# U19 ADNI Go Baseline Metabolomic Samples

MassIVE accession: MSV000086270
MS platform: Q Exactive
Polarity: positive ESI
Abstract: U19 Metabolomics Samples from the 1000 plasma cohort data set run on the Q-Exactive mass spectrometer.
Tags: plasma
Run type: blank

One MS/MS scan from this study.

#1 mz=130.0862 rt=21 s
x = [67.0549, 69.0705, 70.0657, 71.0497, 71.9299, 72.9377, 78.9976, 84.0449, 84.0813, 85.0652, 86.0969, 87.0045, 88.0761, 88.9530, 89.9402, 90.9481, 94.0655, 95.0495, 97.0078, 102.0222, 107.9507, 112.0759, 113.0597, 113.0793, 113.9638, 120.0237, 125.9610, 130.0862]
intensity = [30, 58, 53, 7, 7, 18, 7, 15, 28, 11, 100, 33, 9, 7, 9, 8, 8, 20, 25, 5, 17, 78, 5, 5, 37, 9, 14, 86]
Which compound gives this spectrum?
Likely formula C6H11NO2 ([M+H]+, ion C6H12NO2+). (p = 0.85).
Fragment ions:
  67.0549: C5H7+
  69.0705: C5H9+
  70.0657: C4H8N+
  71.0497: C4H7O+
  84.0449: C4H6NO+
  84.0813: C5H10N+
  85.0652: C5H9O+
  86.0969: C5H12N+
  88.0761: C4H10NO+
  94.0655: C6H8N+
  95.0495: C6H7O+
  112.0759: C6H10NO+
  113.0597: C6H9O2+
  130.0862: C6H12NO2+ precursor
